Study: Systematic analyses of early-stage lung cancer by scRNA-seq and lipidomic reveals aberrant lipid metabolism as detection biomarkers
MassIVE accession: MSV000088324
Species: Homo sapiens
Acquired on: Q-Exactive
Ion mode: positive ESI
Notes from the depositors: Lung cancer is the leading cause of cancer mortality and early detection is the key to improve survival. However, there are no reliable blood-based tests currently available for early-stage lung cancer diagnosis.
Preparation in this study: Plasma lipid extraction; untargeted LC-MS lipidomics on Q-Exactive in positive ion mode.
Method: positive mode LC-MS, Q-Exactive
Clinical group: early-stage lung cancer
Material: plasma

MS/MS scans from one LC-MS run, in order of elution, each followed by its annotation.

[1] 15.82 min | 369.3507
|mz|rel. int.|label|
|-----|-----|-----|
|69.071|11|C5H9+|
|81.071|29|C6H9+|
|83.086|12|C6H11+|
|95.086|34|C7H11+|
|107.086|12|C8H11+|
|109.102|30|C8H13+|
|121.102|12|C9H13+|
|133.102|12|C10H13+|
|135.117|24|C10H15+|
|147.117|35|C11H15+|
|149.133|16|C11H17+|
|161.133|35|C12H17+|
|175.149|13|C13H19+|
|369.352|100|precursor|
Call: Ion formula C27H45+; adduct and structure open. Class: Steroids and steroid derivatives. (p = 1.00)

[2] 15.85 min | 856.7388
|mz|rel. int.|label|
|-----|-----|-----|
|67.055|80|C5H7+|
|69.071|42|C5H9+|
|74.097|38|C4H12N+|
|79.055|43|C6H7+|
|81.071|99|C6H9+|
|93.071|54|C7H9+|
|95.086|99|C7H11+|
|102.128|100|C6H16N+|
|109.102|44|C8H13+|
|121.102|40|C9H13+|
|184.074|39||
|559.473|58|C36H63O4+|
|561.490|40|C36H65O4+|
|599.505|70|C39H67O4+|
Call: Formula only (level 4): ion C54H98NO6+; adduct uncertain.

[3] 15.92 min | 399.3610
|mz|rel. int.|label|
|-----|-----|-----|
|69.071|5|C5H9+|
|81.071|11|C6H9+|
|95.086|16|C7H11+|
|105.071|8|C8H9+|
|109.102|8|C8H13+|
|133.102|10|C10H13+|
|145.101|7|C11H13+|
|147.117|6|C11H15+|
|159.117|23|C12H15+|
|161.133|6|C12H17+|
|173.133|5|C13H17+|
|367.336|25|C27H43+ loss of CH4O|
|368.341|6||
|399.363|100|precursor|
Call: Ion formula C28H47O+; adduct and structure open. Class: Steroids and steroid derivatives. (p = 0.99)

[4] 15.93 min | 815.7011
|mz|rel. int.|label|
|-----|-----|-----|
|59.061|31|C2H7N2+|
|86.097|17|C5H12N+|
|102.128|5|C6H16N+|
|125.000|9|C2H6O4P+|
|184.074|100||
Call: SM 42:1;O2, C47H95N2O6P, [M+H]+; sphingomyelin by its class-specific fragments.

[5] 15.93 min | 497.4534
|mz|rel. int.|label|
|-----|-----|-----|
|57.071|88|C4H9+|
|71.086|100|C5H11+|
|83.050|7|C5H7O+|
|85.102|64|C6H13+|
|89.060|10||
|91.930|9||
|99.118|12|C7H15+|
|101.060|46|C5H9O2+|
|111.045|40|C6H7O2+|
|113.133|7|C8H17+|
|129.055|52|C6H9O3+|
|147.065|41|C6H11O4+|
|297.243|15|C18H33O3+|
|311.259|10|C19H35O3+|
Call: Ion formula C31H61O4+; adduct and structure open. (p = 0.99)

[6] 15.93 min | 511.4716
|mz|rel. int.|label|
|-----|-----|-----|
|55.055|7|C4H7+|
|57.071|77|C4H9+|
|71.086|100|C5H11+|
|83.050|10|C5H7O+|
|85.102|63|C6H13+|
|89.060|8||
|99.117|9|C7H15+|
|101.060|44|C5H9O2+|
|111.045|38|C6H7O2+|
|113.133|8|C8H17+|
|129.055|34|C6H9O3+|
|147.066|34|C6H11O4+|
|311.259|25|C19H35O3+|
|511.473|6|precursor|
Call: Ion formula C32H63O4+; adduct and structure open. Class: Fatty Acyls. (p = 0.99)

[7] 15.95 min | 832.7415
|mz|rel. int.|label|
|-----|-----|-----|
|59.061|29||
|67.055|57|C5H7+|
|69.071|41|C5H9+|
|81.071|84|C6H9+|
|83.086|36|C6H11+|
|95.086|82|C7H11+|
|109.102|43|C8H13+|
|121.102|29|C9H13+|
|367.337|34|C27H43+|
|399.363|100|C28H47O+|
|400.366|27||
|535.474|78|C34H63O4+|
|561.489|39|C36H65O4+|
|573.490|38|C37H65O4+|
Call: Ion formula C52H98NO6+; adduct and structure open. Class: Glycerolipids. (p = 0.99)

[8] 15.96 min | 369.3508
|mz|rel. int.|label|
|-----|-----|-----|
|69.071|14|C5H9+|
|81.071|35|C6H9+|
|83.086|18|C6H11+|
|95.086|36|C7H11+|
|107.086|16|C8H11+|
|109.102|32|C8H13+|
|119.086|13|C9H11+|
|133.102|13|C10H13+|
|135.117|24|C10H15+|
|147.117|38|C11H15+|
|149.133|16|C11H17+|
|161.133|40|C12H17+|
|175.148|15|C13H19+|
|369.352|100|precursor|
Call: Ion formula C27H45+; adduct and structure open. Class: Steroids and steroid derivatives. (p = 1.00)

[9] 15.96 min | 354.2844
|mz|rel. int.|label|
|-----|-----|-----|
|59.050|21|C3H7O+|
|87.045|11|C4H7O2+|
|103.076|100|C5H11O2+|
|175.133|7|C9H19O3+|
Call: Likely formula C17H36O6 ([M+NH4]+, ion C17H40NO6+). (p = 0.95).
Structure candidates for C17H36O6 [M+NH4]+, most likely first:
  CCCCOCCOCCOCOCCOCCOCCCC: 0.42
  not listed: 0.58

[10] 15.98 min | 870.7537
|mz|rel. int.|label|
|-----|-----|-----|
|67.055|69|C5H7+|
|69.071|30|C5H9+|
|71.086|29|C5H11+|
|79.055|43|C6H7+|
|81.071|100|C6H9+|
|83.086|29|C6H11+|
|93.071|51|C7H9+|
|95.086|89|C7H11+|
|107.086|31|C8H11+|
|109.102|38|C8H13+|
|121.102|36|C9H13+|
|573.489|79|C37H65O4+|
|575.504|97|C37H67O4+|
|597.490|78|C39H65O4+|
Call: Ion formula C55H100NO6+; adduct and structure open. Class: Glycerolipids. (p = 1.00)

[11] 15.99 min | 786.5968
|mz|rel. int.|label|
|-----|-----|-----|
|86.097|17|C5H12N+|
|95.086|4|C7H11+|
|125.000|11|C2H6O4P+|
|159.117|4|C12H15+|
|184.074|100||
|367.337|9|C27H43+|
|399.363|13|C28H47O+|
|403.313|4||
Call: phosphatidylcholine; PC 36:2; C44H84NO8P; [M+H]+.

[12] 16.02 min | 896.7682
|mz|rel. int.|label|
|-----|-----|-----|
|67.055|95|C5H7+|
|69.071|39|C5H9+|
|79.055|49|C6H7+|
|81.071|100|C6H9+|
|83.086|32|C6H11+|
|93.071|59|C7H9+|
|95.086|88|C7H11+|
|107.086|35|C8H11+|
|109.102|40|C8H13+|
|121.102|39|C9H13+|
|135.117|31|C10H15+|
|597.489|51|C39H65O4+|
|599.504|68|C39H67O4+|
|601.520|71|C39H69O4+|
Call: [M+NH4]+ of TG 54:6, C57H98O6 (rule-based lipid annotation).

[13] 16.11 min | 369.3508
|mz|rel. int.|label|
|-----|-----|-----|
|69.071|13|C5H9+|
|81.071|31|C6H9+|
|83.086|15|C6H11+|
|93.071|12|C7H9+|
|95.086|33|C7H11+|
|107.086|13|C8H11+|
|109.102|29|C8H13+|
|121.102|12|C9H13+|
|135.117|25|C10H15+|
|147.117|39|C11H15+|
|149.133|15|C11H17+|
|161.133|42|C12H17+|
|175.149|16|C13H19+|
|369.352|100|precursor|
Call: Ion formula C27H45+; adduct and structure open. Class: Steroids and steroid derivatives. (p = 1.00)

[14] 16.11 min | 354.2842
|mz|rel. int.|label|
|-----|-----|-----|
|59.050|22|C3H7O+|
|87.045|12|C4H7O2+|
|103.076|100|C5H11O2+|
|175.133|7|C9H19O3+|
Call: Likely formula C17H36O6 ([M+NH4]+, ion C17H40NO6+). Class: Organooxygen compounds. (p = 0.95).
Structure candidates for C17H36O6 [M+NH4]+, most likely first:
  CCCCOCCOCCOCOCCOCCOCCCC: 0.42
  not listed: 0.58

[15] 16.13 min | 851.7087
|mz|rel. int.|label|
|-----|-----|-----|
|59.061|4||
|67.055|11|C5H7+|
|69.071|10|C5H9+|
|71.086|7|C5H11+|
|81.071|13|C6H9+|
|83.086|7|C6H11+|
|91.931|6||
|93.070|4|C7H9+|
|95.086|15|C7H11+|
|97.102|6|C7H13+|
|109.102|6|C8H13+|
|135.117|4|C10H15+|
|549.490|5||
|851.711|100|precursor|
Call: Likely formula C53H96O6 ([M+Na]+, ion C53H96NaO6+). Class: Glycerolipids. (p = 0.93)

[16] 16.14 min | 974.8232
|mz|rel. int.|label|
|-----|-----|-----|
|69.071|36|C5H9+|
|79.055|46|C6H7+|
|81.071|100|C6H9+|
|83.086|36|C6H11+|
|91.055|48|C7H7+|
|93.071|45|C7H9+|
|95.086|94|C7H11+|
|105.071|27|C8H9+|
|107.086|29|C8H11+|
|109.102|46|C8H13+|
|121.102|34|C9H13+|
|601.520|47|C39H69O4+|
|602.523|27||
|937.784|33||
Call: Level 3: TG 60:9 | C63H104O6 | [M+NH4]+.

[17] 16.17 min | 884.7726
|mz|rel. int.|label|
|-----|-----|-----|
|67.055|52|C5H7+|
|69.071|24|C5H9+|
|79.055|32|C6H7+|
|81.071|67|C6H9+|
|83.086|21|C6H11+|
|93.071|35|C7H9+|
|95.086|69|C7H11+|
|102.128|100||
|107.086|23|C8H11+|
|109.102|30|C8H13+|
|121.102|24|C9H13+|
|587.505|39|C38H67O4+|
|589.520|50|C38H69O4+|
|597.490|28|C39H65O4+|
Call: Ion formula C56H102NO6+; adduct and structure open. Class: Glycerolipids. (p = 1.00)

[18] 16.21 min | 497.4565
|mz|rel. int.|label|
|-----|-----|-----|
|55.055|8|C4H7+|
|57.071|87|C4H9+|
|71.086|100|C5H11+|
|83.050|4|C5H7O+|
|85.102|67|C6H13+|
|89.060|8||
|99.117|15|C7H15+|
|101.060|48|C5H9O2+|
|111.045|49|C6H7O2+|
|113.133|10|C8H17+|
|129.055|50|C6H9O3+|
|147.065|35|C6H11O4+|
|297.242|17|C18H33O3+|
|311.259|15|C19H35O3+|
Call: Ion formula C31H61O4+; adduct and structure open. Class: Fatty Acyls. (p = 0.99)

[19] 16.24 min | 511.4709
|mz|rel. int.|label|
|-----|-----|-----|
|55.055|7|C4H7+|
|57.071|75|C4H9+|
|71.086|100|C5H11+|
|83.050|9|C5H7O+|
|85.102|64|C6H13+|
|89.060|11||
|91.933|10||
|99.117|12|C7H15+|
|101.060|39|C5H9O2+|
|111.045|36|C6H7O2+|
|113.133|7|C8H17+|
|129.055|40|C6H9O3+|
|147.065|29|C6H11O4+|
|311.258|31|C19H35O3+|
Call: Ion formula C32H63O4+; adduct and structure open. (p = 0.99)

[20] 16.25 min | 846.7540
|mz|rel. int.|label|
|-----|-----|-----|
|59.061|43||
|67.055|56|C5H7+|
|69.071|39|C5H9+|
|71.086|39|C5H11+|
|81.071|79|C6H9+|
|83.086|33|C6H11+|
|95.086|80|C7H11+|
|109.102|37|C8H13+|
|121.102|29|C9H13+|
|547.475|34|C35H63O4+|
|549.489|74|C35H65O4+|
|551.506|37|C35H67O4+|
|573.489|100|C37H65O4+|
|575.505|49|C37H67O4+|
Call: Level 3: TG 50:3 | C53H96O6 | [M+NH4]+.

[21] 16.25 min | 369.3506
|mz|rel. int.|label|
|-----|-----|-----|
|69.071|13|C5H9+|
|81.071|30|C6H9+|
|83.086|13|C6H11+|
|93.071|12|C7H9+|
|95.086|30|C7H11+|
|107.086|14|C8H11+|
|109.102|28|C8H13+|
|121.102|13|C9H13+|
|135.117|23|C10H15+|
|147.117|38|C11H15+|
|149.133|14|C11H17+|
|161.133|36|C12H17+|
|175.149|15|C13H19+|
|369.352|100|precursor|
Call: Ion formula C27H45+; adduct and structure open. (p = 1.00)

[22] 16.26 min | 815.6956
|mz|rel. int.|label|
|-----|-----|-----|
|86.097|16|C5H12N+|
|125.000|10|C2H6O4P+|
|184.074|100||
|185.077|4||
Call: [M+H]+ of SM 42:1;O2, C47H95N2O6P. (p = 0.94)

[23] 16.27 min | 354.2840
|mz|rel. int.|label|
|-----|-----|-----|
|59.050|21|C3H7O+|
|87.045|11|C4H7O2+|
|103.076|100|C5H11O2+|
|175.133|7|C9H19O3+|
Call: Likely formula C17H36O6 ([M+NH4]+, ion C17H40NO6+). Class: Organooxygen compounds. (p = 0.95).
Structure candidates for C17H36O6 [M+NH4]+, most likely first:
  CCCCOCCOCCOCOCCOCCOCCCC: 0.42
  not listed: 0.58

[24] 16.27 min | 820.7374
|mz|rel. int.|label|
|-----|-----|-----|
|57.071|50|C4H9+|
|67.055|64|C5H7+|
|69.071|51|C5H9+|
|71.086|64|C5H11+|
|81.071|89|C6H9+|
|83.086|44|C6H11+|
|85.102|36|C6H13+|
|95.086|100|C7H11+|
|109.102|50|C8H13+|
|121.102|35|C9H13+|
|523.473|74|C33H63O4+|
|547.473|89|C35H63O4+|
|549.489|87|C35H65O4+|
|575.505|53|C37H67O4+|
Call: Level 3: TG 48:2 | C51H94O6 | [M+NH4]+.

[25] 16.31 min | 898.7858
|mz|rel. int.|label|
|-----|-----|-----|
|67.055|58|C5H7+|
|69.071|25|C5H9+|
|79.055|27|C6H7+|
|81.071|68|C6H9+|
|83.086|30|C6H11+|
|93.071|39|C7H9+|
|95.086|67|C7H11+|
|109.102|32|C8H13+|
|597.489|25|C39H65O4+|
|599.505|100|C39H67O4+|
|600.510|27||
|601.521|93|C39H69O4+|
|602.524|27||
|603.536|64|C39H71O4+|
Call: [M+NH4]+ of TG 54:5, C57H100O6 (rule-based lipid annotation).

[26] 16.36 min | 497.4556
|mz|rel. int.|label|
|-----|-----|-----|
|55.055|6|C4H7+|
|57.071|82|C4H9+|
|71.086|100|C5H11+|
|83.050|8|C5H7O+|
|85.102|74|C6H13+|
|89.060|7||
|99.117|10|C7H15+|
|101.060|42|C5H9O2+|
|111.045|37|C6H7O2+|
|113.133|8|C8H17+|
|129.055|49|C6H9O3+|
|147.066|37|C6H11O4+|
|297.242|18|C18H33O3+|
|311.258|11|C19H35O3+|
Call: Ion formula C31H61O4+; adduct and structure open. Class: Fatty Acyls. (p = 0.98)

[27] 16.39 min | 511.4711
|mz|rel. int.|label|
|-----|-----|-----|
|57.071|78|C4H9+|
|71.086|100|C5H11+|
|83.050|9|C5H7O+|
|85.102|68|C6H13+|
|89.061|10||
|91.930|13||
|99.118|9|C7H15+|
|101.060|41|C5H9O2+|
|111.045|35|C6H7O2+|
|113.133|6|C8H17+|
|129.055|42|C6H9O3+|
|147.065|32|C6H11O4+|
|311.259|28|C19H35O3+|
|329.269|8|C19H37O4+|
Call: Ion formula C32H63O4+; adduct and structure open. Class: Fatty Acyls. (p = 0.99)

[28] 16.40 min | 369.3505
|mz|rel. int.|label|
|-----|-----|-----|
|69.071|13|C5H9+|
|81.071|30|C6H9+|
|83.086|14|C6H11+|
|95.086|32|C7H11+|
|107.086|13|C8H11+|
|109.102|25|C8H13+|
|119.086|13|C9H11+|
|121.102|13|C9H13+|
|135.117|27|C10H15+|
|147.117|39|C11H15+|
|149.133|16|C11H17+|
|161.133|39|C12H17+|
|175.148|16|C13H19+|
|369.352|100|precursor|
Call: Ion formula C27H45+; adduct and structure open. Class: Steroids and steroid derivatives. (p = 1.00)

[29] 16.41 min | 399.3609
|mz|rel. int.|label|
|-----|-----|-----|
|59.061|9||
|81.071|13|C6H9+|
|95.086|18|C7H11+|
|105.071|11|C8H9+|
|107.086|8|C8H11+|
|109.102|8|C8H13+|
|133.102|13|C10H13+|
|145.101|8|C11H13+|
|147.117|7|C11H15+|
|159.117|29|C12H15+|
|173.133|9|C13H17+|
|367.337|36|C27H43+ loss of CH4O|
|368.341|11||
|399.363|100|precursor|
Call: Ion formula C28H47O+; adduct and structure open. Class: Steroids and steroid derivatives. (p = 0.99)

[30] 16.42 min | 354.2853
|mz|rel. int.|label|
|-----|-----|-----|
|59.050|21|C3H7O+|
|87.045|12|C4H7O2+|
|103.076|100|C5H11O2+|
|104.079|4||
|175.133|7|C9H19O3+|
Call: Likely formula C17H36O6 ([M+NH4]+, ion C17H40NO6+). Class: Organooxygen compounds. (p = 0.95).
Structure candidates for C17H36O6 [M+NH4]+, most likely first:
  CCCCOCCOCCOCOCCOCCOCCCC: 0.42
  not listed: 0.58

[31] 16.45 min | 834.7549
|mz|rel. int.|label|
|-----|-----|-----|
|59.061|56||
|67.055|76|C5H7+|
|69.071|62|C5H9+|
|71.086|58|C5H11+|
|81.071|89|C6H9+|
|83.086|47|C6H11+|
|95.086|100|C7H11+|
|97.102|46|C7H13+|
|109.102|56|C8H13+|
|121.102|44|C9H13+|
|537.490|62|C34H65O4+|
|561.488|49|C36H65O4+|
|563.505|64|C36H67O4+|
|577.520|79|C37H69O4+|
Call: The ion is best explained as C52H100NO6+.

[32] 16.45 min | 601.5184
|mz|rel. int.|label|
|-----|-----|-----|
|67.055|37|C5H7+|
|69.071|21|C5H9+|
|79.055|10|C6H7+|
|81.071|48|C6H9+|
|83.086|18|C6H11+|
|93.071|14|C7H9+|
|95.086|44|C7H11+|
|97.102|11|C7H13+|
|107.086|9|C8H11+|
|109.102|18|C8H13+|
|121.102|13|C9H13+|
|123.117|8|C9H15+|
|135.117|9|C10H15+|
|601.520|100|precursor|
Call: Likely formula C39H70O5 ([M+H-H2O]+, ion C39H69O4+). Class: Glycerolipids. (p = 0.91)

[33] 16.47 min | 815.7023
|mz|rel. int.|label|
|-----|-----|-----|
|86.097|16|C5H12N+|
|125.000|11|C2H6O4P+|
|184.074|100||
Call: Level 3: SM 42:1;O2 | C47H95N2O6P | [M+H]+.
